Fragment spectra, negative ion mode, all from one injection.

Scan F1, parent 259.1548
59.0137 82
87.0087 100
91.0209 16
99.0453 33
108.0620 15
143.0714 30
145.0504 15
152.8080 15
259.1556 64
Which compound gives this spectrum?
Composition C13H23O5-; not identified further. (p = 1.00). Elutes at 70 s. Collision energy 30.
Peaks: 259.1556 = C13H23O5- precursor; 145.0504 = C6H9O4- (loss of C7H14O); 143.0714 = C7H11O3- (loss of C6H12O2); 99.0453 = C5H7O2- (loss of C8H16O3); 87.0087 = C3H3O3- (loss of C10H20O2); 59.0137 = C2H3O2-

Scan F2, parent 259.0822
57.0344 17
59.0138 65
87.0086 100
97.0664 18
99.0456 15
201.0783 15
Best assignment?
Composition C11H15O7-; not identified further. (p = 0.99). Elutes at 74 s. Collision energy 30.
Peaks: 99.0456 = C5H7O2- (loss of C6H8O5); 97.0664 = C6H9O- (loss of C5H6O6); 87.0086 = C3H3O3- (loss of C8H12O4); 59.0138 = C2H3O2-; 57.0344 = C3H5O-

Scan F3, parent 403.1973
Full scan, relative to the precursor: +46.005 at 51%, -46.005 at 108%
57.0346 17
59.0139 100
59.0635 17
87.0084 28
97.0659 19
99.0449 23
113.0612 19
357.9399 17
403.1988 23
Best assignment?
Composition C19H31O9-; not identified further. (p = 1.00). Elutes at 70 s. Collision energy 30.
Peaks: 403.1988 = C19H31O9- precursor; 113.0612 = C6H9O2-; 99.0449 = C5H7O2-; 97.0659 = C6H9O-; 87.0084 = C3H3O3-; 59.0139 = C2H3O2-; 57.0346 = C3H5O-

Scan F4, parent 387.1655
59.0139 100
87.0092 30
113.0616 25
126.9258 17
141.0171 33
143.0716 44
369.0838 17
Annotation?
Composition C18H27O9-; not identified further. (p = 0.98). Elutes at 72 s. Collision energy 30.
Peaks: 143.0716 = C7H11O3-; 113.0616 = C6H9O2-; 87.0092 = C3H3O3-; 59.0139 = C2H3O2-

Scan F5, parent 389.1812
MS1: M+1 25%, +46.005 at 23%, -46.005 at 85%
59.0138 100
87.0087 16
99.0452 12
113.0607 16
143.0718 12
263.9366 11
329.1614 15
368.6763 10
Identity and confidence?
Composition C18H29O9-; not identified further. (p = 0.98). Elutes at 70 s. Collision energy 30.
Peaks: 329.1614 = C16H25O7- (loss of C2H4O2); 143.0718 = C7H11O3-; 113.0607 = C6H9O2-; 99.0452 = C5H7O2-; 87.0087 = C3H3O3-; 59.0138 = C2H3O2-

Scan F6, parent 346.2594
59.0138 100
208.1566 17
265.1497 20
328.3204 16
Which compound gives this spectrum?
Composition C18H36NO5-; not identified further. (p = 0.95). Elutes at 83 s. Collision energy 30.
Peaks: 59.0138 = C2H3O2-

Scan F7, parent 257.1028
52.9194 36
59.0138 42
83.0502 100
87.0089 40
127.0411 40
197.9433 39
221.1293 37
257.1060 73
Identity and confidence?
Composition C12H17O6-; not identified further. (p = 0.95). Elutes at 93 s. Collision energy 30.
Peaks: 257.1060 = C12H17O6- precursor; 127.0411 = C6H7O3- (loss of C6H10O3); 87.0089 = C3H3O3- (loss of C9H14O3); 83.0502 = C5H7O- (loss of C7H10O5); 59.0138 = C2H3O2- (loss of C10H14O4)

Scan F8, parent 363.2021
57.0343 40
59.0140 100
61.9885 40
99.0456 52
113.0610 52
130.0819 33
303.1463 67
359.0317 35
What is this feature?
Composition C17H31O8-; not identified further. (p = 0.94). Elutes at 95 s. Collision energy 30.
Peaks: 113.0610 = C6H9O2-; 99.0456 = C5H7O2-; 59.0140 = C2H3O2-; 57.0343 = C3H5O-

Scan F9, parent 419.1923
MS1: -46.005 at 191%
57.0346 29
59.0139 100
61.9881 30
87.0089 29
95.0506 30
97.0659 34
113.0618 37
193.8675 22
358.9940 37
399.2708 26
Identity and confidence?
Composition C19H31O10-; not identified further. (p = 0.96). Elutes at 74 s. Collision energy 30.
Peaks: 113.0618 = C6H9O2-; 97.0659 = C6H9O-; 95.0506 = C6H7O-; 87.0089 = C3H3O3-; 59.0139 = C2H3O2-; 57.0346 = C3H5O-

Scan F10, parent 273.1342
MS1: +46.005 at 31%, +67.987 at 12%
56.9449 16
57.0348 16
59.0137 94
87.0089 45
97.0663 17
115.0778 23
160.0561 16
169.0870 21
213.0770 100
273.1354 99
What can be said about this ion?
Composition C13H21O6-; not identified further. (p = 1.00). Elutes at 72 s. Collision energy 30.
Peaks: 273.1354 = C13H21O6- precursor; 213.0770 = C10H13O5- (loss of C3H8O); 169.0870 = C9H13O3- (loss of C4H8O3); 97.0663 = C6H9O- (loss of C7H12O5); 87.0089 = C3H3O3- (loss of C10H18O3); 59.0137 = C2H3O2-; 57.0348 = C3H5O-

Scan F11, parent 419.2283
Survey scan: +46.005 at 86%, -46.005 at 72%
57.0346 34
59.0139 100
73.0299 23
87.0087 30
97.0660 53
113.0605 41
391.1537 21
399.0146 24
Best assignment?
Composition C20H35O9-; not identified further. (p = 0.94). Elutes at 71 s. Collision energy 30.
Peaks: 113.0605 = C6H9O2-; 97.0660 = C6H9O-; 87.0087 = C3H3O3-; 73.0299 = C3H5O2-; 59.0139 = C2H3O2-; 57.0346 = C3H5O-

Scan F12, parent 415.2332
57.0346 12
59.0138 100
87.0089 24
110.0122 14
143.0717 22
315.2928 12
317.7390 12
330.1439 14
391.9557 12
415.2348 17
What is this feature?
Composition C21H35O8-; not identified further. (p = 0.98). Elutes at 74 s. Collision energy 30.
Peaks: 415.2348 = C21H35O8- precursor; 143.0717 = C7H11O3-; 87.0089 = C3H3O3-; 59.0138 = C2H3O2-; 57.0346 = C3H5O-

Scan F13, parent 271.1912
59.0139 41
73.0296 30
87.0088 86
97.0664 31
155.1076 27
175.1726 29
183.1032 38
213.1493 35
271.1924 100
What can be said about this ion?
Composition C15H27O4-; not identified further. (p = 1.00). Elutes at 72 s. Collision energy 30.
Peaks: 271.1924 = C15H27O4- precursor; 213.1493 = C12H21O3- (loss of C3H6O); 183.1032 = C10H15O3- (loss of C5H12O); 155.1076 = C9H15O2- (loss of C6H12O2); 97.0664 = C6H9O- (loss of C9H18O3); 87.0088 = C3H3O3- (loss of C12H24O); 73.0296 = C3H5O2- (loss of C12H22O2); 59.0139 = C2H3O2-

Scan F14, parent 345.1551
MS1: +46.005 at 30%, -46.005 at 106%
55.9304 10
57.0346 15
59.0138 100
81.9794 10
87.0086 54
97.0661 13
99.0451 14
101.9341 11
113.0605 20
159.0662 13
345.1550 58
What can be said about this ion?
Composition C16H25O8-; not identified further. (p = 0.97). Elutes at 70 s. Collision energy 30.
Peaks: 345.1550 = C16H25O8- precursor; 159.0662 = C7H11O4- (loss of C9H14O4); 113.0605 = C6H9O2-; 99.0451 = C5H7O2-; 97.0661 = C6H9O-; 87.0086 = C3H3O3-; 59.0138 = C2H3O2-; 57.0346 = C3H5O-

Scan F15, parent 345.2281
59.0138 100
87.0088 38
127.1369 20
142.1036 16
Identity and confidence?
Composition C18H33O6-; not identified further. (p = 0.95). Elutes at 91 s. Collision energy 30.
Peaks: 87.0088 = C3H3O3-; 59.0138 = C2H3O2-

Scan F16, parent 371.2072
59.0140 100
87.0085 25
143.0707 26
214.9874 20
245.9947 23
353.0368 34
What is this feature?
Composition C19H31O7-; not identified further. (p = 0.96). Elutes at 87 s. Collision energy 30.
Peaks: 143.0707 = C7H11O3-; 87.0085 = C3H3O3-; 59.0140 = C2H3O2-

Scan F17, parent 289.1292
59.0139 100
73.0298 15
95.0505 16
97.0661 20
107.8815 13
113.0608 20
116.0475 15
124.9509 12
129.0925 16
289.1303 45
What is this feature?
Composition C13H21O7-; not identified further. (p = 0.99). Elutes at 70 s. Collision energy 30.
Peaks: 289.1303 = C13H21O7- precursor; 129.0925 = C7H13O2- (loss of C6H8O5); 113.0608 = C6H9O2- (loss of C7H12O5); 97.0661 = C6H9O- (loss of C7H12O6); 95.0505 = C6H7O- (loss of C7H14O6); 73.0298 = C3H5O2-; 59.0139 = C2H3O2-

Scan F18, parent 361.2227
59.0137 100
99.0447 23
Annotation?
Composition C18H33O7-; not identified further. (p = 0.97). Elutes at 94 s. Collision energy 30.
Peaks: 99.0447 = C5H7O2-; 59.0137 = C2H3O2-

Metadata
Organism or sample type: Caenorhabditis elegans
Acquired on: Thermo Orbitrap ID-X Tribrid
Genotype: wild type
Time: day 1 adult
Material: whole worms (day 1 adults)
Medium: NGM plates with OP50, 51 mM NaCl
Method: negative mode lipidomics, C18
This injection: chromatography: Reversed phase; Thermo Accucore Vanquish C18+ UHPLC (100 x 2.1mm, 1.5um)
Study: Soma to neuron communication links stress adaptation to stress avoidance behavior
